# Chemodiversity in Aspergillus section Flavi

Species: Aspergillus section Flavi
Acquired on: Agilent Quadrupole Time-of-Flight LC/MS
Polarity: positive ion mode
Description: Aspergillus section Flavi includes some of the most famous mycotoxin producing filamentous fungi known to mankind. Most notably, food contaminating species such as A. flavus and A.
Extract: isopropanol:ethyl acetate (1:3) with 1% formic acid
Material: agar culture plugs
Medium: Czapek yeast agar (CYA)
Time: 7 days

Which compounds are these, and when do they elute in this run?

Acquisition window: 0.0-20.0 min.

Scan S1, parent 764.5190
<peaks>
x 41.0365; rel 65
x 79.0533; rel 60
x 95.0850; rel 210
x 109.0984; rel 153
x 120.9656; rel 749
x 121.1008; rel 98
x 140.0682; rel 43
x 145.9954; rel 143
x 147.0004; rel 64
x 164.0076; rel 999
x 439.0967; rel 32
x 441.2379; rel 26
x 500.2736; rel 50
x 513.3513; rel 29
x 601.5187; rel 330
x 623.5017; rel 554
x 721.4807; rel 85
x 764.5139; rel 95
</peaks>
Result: Assigned ions: 601.5187 C39H69O4+, 164.0076 C2H8NNaO4P+, 121.1008 C9H13+, 95.0850 C7H11+. C41H76NNaO8P+; most likely C41H76NO8P as [M+Na]+. No structure assigned. Observed at 15.23 min.

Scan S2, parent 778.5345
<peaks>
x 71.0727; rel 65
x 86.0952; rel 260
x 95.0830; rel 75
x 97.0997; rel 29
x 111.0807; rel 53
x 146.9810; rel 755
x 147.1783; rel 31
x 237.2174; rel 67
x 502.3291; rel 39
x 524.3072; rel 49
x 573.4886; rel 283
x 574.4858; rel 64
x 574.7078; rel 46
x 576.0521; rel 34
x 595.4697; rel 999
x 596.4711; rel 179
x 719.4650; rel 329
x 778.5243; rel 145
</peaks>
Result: Fragments: 237.2174 C14H30NaO+, 146.9810 C2H5NaO4P+. C42H78NNaO8P+; most likely C42H78NO8P as [M+Na]+. No structure assigned. Observed at 14.78 min.

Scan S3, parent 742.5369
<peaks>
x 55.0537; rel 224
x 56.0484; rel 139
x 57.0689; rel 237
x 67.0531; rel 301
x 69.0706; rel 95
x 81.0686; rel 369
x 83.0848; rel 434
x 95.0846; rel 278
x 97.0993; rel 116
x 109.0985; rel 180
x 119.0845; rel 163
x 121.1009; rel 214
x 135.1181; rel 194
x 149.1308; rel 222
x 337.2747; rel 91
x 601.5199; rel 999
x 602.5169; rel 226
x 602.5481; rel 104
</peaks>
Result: phosphatidylethanolamine; PE 36:3; C41H76NO8P; [M+H]+. Observed at 15.24 min.

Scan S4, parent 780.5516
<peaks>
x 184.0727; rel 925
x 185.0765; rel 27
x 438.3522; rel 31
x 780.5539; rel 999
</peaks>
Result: PC 36:5, C44H78NO8P, [M+H]+; phosphatidylcholine by its class-specific fragments. Only the total of carbons and double bonds is known. Observed at 14.58 min.

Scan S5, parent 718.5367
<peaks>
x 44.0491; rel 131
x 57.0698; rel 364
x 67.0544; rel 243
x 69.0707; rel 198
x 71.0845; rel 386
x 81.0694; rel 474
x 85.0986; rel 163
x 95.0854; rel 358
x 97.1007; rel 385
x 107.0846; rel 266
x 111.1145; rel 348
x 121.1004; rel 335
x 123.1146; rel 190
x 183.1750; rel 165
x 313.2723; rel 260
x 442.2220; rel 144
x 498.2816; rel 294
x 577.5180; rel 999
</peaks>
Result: phosphatidylethanolamine; PE 34:1; C39H76NO8P; [M+H]+. Observed at 15.54 min.

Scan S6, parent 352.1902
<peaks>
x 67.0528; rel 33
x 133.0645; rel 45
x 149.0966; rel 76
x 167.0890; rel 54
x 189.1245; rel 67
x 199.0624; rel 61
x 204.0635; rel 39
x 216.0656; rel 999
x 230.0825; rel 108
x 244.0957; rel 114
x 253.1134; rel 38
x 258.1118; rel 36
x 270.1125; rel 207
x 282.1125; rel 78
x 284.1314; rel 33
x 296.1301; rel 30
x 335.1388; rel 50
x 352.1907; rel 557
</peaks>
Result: Main product ions: 282.1125 C17H16NO3+, 270.1125 C16H16NO3+, 244.0957 C14H14NO3+, 216.0656 C12H10NO3+. Ion formula C22H26NO3+; adduct and structure open. Observed at 11.71 min.

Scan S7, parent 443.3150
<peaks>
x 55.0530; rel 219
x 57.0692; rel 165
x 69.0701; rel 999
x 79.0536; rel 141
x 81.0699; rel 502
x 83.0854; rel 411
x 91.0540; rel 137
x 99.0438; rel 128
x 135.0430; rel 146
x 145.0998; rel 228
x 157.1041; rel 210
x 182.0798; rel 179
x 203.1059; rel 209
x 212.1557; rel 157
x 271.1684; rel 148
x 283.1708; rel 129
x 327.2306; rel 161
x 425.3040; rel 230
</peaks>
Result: Assigned ions: 83.0854 C6H11+, 81.0699 C6H9+, 69.0701 C5H9+. Ion formula C28H43O4+; adduct and structure open. Observed at 13.59 min.

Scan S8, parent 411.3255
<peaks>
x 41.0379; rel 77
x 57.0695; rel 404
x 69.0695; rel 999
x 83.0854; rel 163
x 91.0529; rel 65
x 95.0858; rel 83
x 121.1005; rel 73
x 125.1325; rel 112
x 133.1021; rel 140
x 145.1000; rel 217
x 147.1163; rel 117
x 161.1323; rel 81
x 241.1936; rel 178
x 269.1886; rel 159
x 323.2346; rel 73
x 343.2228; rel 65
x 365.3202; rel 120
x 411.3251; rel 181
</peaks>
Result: Main product ions: 269.1886 C19H25O+, 241.1936 C18H25+, 145.1000 C11H13+, 83.0854 C6H11+, 69.0695 C5H9+, 57.0695 C4H9+. Ion formula C28H43O2+; adduct and structure open. Observed at 12.81 min.

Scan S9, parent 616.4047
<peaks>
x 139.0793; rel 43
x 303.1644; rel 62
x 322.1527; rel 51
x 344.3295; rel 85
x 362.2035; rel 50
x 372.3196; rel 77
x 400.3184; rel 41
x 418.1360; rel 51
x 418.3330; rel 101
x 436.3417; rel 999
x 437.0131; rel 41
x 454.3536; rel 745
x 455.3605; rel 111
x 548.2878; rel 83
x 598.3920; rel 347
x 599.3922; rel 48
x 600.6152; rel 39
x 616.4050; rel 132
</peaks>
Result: Fragments: 598.3920 C32H56NO9+, 454.3536 C26H48NO5+, 436.3417 C26H46NO4+, 344.3295 C24H42N+. C32H58NO10+; most likely C32H57NO10 as [M+H]+. No structure assigned. Observed at 11.17 min.

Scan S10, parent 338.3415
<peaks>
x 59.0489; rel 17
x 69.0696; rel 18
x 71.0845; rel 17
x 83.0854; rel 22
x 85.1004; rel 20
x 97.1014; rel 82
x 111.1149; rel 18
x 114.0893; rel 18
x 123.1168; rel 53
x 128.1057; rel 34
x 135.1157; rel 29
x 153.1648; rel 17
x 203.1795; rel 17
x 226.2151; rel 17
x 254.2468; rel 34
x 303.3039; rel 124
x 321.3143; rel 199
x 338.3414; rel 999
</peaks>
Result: Peaks explained: 321.3143 C22H41O+, 303.3039 C22H39+, 254.2468 C16H32NO+, 128.1057 C7H14NO+, 123.1168 C9H15+, 97.1014 C7H13+. C22H44NO+; most likely C22H43NO as [M+H]+. No structure assigned. Observed at 14.12 min.

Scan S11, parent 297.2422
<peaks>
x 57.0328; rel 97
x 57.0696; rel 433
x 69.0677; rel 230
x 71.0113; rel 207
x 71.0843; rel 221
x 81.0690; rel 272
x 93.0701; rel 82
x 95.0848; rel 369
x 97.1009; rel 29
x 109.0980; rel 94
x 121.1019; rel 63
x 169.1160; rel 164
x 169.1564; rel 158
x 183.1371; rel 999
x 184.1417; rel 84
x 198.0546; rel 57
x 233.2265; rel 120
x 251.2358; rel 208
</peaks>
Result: Main product ions: 183.1371 C11H19O2+, 57.0696 C4H9+. Ion formula C18H33O3+; adduct and structure open. Observed at 11.58 min.

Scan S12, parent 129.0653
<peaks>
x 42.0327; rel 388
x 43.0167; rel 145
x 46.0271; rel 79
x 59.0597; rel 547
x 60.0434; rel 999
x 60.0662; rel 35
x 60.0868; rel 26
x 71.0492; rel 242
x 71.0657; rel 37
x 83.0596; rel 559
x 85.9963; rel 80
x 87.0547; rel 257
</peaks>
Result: Fragments: 83.0596 C4H7N2+, 60.0434 C2H6NO+, 59.0597 C2H7N2+. Ion formula C5H9N2O2+; adduct and structure open. Observed at 17.82 min.

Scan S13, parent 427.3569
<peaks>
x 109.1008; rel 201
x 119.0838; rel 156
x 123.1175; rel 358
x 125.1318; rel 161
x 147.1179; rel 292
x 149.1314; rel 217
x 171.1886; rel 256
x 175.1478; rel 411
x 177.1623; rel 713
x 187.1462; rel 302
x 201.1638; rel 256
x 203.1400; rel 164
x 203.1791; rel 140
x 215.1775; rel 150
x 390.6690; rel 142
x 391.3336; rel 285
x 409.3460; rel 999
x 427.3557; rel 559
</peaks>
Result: Main product ions: 409.3460 C29H45O+, 177.1623 C13H21+. Ion formula C29H47O2+; adduct and structure open. Observed at 11.75 min.

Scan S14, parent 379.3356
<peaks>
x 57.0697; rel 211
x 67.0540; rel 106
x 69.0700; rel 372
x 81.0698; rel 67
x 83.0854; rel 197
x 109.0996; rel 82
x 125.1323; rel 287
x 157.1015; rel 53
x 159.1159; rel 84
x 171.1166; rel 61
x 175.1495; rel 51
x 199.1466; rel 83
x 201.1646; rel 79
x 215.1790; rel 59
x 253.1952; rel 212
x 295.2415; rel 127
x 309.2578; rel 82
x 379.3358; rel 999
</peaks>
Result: Assigned ions: 253.1952 C19H25+, 125.1323 C9H17+, 69.0700 C5H9+, 57.0697 C4H9+. Ion formula C28H43+; adduct and structure open. Observed at 14.98 min.
Candidates, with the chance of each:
  Ergosterol, CC(C)C(C)C=CC(C)C1CCC2C3=CC=C4CC(O)CCC4(C)C3CCC21C as [M+H-H2O]+, p=0.26
  CC(C)C(C)C=CC(C)C1CCC2C3C(O)C=C4CC(O)CCC4(C)C3CCC12C as [M+H-2H2O]+, p=0.08
  CC1=C(C=CC2=CCCC3(C)C2CCC3C(C)C=CC(C)C(C)C)CC(O)CC1 as [M+H-H2O]+, p=0.04
  ergosta-7,22-diene-3beta,6beta-diol, CC(C)C(C)C=CC(C)C1CCC2C3=CC(O)C4CC(O)CCC4(C)C3CCC21C as [M+H-2H2O]+, p=0.03
  something else, p=0.59

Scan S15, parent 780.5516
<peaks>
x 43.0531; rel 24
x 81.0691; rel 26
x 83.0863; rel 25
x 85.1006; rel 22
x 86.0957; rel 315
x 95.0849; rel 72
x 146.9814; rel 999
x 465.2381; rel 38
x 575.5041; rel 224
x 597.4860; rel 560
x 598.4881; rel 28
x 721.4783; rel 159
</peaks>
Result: Assigned ions: 721.4783 C39H71NaO8P+, 146.9814 C2H5NaO4P+, 95.0849 C7H11+, 86.0957 C5H12N+. C42H80NNaO8P+; most likely C42H80NO8P as [M+Na]+. No structure assigned. Class: Glycerophospholipids. Observed at 15.13 min.

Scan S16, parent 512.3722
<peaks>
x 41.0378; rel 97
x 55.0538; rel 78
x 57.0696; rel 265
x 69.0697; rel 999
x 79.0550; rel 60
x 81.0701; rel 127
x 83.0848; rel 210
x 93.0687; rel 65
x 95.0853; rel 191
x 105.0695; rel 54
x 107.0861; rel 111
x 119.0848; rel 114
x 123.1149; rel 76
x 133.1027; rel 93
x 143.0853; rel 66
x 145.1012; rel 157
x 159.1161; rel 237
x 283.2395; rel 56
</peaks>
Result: Assigned ions: 159.1161 C12H15+, 83.0848 C6H11+, 69.0697 C5H9+, 57.0696 C4H9+. Ion formula C32H50NO4+; adduct and structure open. Observed at 11.94 min.

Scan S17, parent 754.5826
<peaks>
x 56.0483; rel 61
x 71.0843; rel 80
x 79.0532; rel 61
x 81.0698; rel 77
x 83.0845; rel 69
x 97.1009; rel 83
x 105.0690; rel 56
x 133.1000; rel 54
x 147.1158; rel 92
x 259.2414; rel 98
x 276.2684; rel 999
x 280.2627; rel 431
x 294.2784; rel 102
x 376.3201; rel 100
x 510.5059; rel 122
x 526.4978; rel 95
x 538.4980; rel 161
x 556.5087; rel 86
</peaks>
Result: Assigned ions: 526.4978 C36H64NO+, 376.3201 C24H42NO2+, 294.2784 C19H36NO+, 280.2627 C18H34NO+, 276.2684 C19H34N+, 259.2414 C19H31+. C43H80NO9+; most likely C43H79NO9 as [M+H]+. No structure assigned. Observed at 14.92 min.

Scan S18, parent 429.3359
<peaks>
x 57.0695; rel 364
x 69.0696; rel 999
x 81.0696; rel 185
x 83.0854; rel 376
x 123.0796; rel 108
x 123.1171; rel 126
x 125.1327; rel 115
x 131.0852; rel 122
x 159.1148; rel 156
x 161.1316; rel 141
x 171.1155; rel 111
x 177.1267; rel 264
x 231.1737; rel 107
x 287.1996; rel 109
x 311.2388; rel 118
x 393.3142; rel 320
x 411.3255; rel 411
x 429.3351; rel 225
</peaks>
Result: Fragments: 411.3255 C28H43O2+, 83.0854 C6H11+, 69.0696 C5H9+. Ion formula C28H45O3+; adduct and structure open. Observed at 14.01 min.

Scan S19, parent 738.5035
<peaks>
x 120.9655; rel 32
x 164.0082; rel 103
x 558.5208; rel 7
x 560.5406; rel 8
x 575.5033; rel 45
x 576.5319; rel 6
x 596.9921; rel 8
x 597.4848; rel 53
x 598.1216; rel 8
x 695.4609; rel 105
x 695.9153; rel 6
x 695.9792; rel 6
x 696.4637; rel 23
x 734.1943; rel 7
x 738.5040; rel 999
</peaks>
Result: Fragments: 695.4609 C37H69NaO8P+, 575.5033 C37H67O4+, 164.0082 C2H8NNaO4P+. C39H74NNaO8P+; most likely C39H74NO8P as [M+Na]+. No structure assigned. Observed at 15.17 min.

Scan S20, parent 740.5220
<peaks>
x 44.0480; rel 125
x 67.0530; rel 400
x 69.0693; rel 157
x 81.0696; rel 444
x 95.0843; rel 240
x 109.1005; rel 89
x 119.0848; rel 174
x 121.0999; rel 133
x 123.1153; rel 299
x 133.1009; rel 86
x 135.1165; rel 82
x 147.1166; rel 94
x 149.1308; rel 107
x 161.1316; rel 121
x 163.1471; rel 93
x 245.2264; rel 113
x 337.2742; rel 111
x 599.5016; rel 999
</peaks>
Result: Peaks explained: 599.5016 C39H67O4+, 81.0696 C6H9+. [M+H]+ of PE 36:4, C41H74NO8P (rule-based lipid annotation). Observed at 14.84 min.

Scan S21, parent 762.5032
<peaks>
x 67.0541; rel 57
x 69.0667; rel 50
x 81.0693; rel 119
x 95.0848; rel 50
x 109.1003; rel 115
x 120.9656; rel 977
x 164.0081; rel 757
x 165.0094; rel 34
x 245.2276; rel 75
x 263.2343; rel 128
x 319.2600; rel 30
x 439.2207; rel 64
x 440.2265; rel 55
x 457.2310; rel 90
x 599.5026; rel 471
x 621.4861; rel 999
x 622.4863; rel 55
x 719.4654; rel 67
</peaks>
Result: Peaks explained: 263.2343 C16H32NaO+, 164.0081 C2H8NNaO4P+, 109.1003 C8H13+, 81.0693 C6H9+. C41H74NNaO8P+; most likely C41H74NO8P as [M+Na]+. No structure assigned. Observed at 14.85 min.

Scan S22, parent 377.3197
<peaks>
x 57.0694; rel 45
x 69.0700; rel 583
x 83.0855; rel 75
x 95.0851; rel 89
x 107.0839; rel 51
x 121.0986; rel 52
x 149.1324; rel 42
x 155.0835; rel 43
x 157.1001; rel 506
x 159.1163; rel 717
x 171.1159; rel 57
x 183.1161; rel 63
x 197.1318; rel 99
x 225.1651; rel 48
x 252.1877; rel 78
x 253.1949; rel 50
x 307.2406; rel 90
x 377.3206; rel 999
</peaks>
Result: Peaks explained: 197.1318 C15H17+, 159.1163 C12H15+, 157.1001 C12H13+, 69.0700 C5H9+. Ion formula C28H41+; adduct and structure open. Observed at 12.67 min.
Candidates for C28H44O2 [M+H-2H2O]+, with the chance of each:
  CC1=C(C=CC2=CCCC3(C)C2CCC3C(C)C=CC(C)C(C)C)CC(O)CC1O, p=0.06
  CC(C)C(C)C=CC(C)C1CCC2C3=C(CCC21C)C1(C)CCC(O)CC1(O)C=C3 (in silico), p=0.05
  something else, p=0.89

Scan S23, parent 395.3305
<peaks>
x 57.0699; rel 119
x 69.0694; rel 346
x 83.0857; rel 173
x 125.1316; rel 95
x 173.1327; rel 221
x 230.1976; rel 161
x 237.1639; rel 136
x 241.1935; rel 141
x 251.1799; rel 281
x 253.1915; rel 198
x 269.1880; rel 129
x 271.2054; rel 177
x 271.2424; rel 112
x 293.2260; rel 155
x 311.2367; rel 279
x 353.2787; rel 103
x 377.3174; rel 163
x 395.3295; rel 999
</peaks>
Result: Ion formula C28H43O+; adduct and structure open. Class: Steroids and steroid derivatives. Observed at 12.71 min.

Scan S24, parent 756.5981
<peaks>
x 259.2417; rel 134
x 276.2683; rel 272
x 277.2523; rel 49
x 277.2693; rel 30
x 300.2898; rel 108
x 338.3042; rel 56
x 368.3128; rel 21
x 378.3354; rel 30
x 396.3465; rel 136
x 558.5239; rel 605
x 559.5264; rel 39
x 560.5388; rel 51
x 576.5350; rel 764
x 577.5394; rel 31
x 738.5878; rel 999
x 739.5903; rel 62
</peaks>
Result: Main product ions: 738.5878 C43H80NO8+, 576.5350 C37H70NO3+, 558.5239 C37H68NO2+, 276.2683 C19H34N+. C43H82NO9+; most likely C43H81NO9 as [M+H]+. No structure assigned. Observed at 15.04 min.
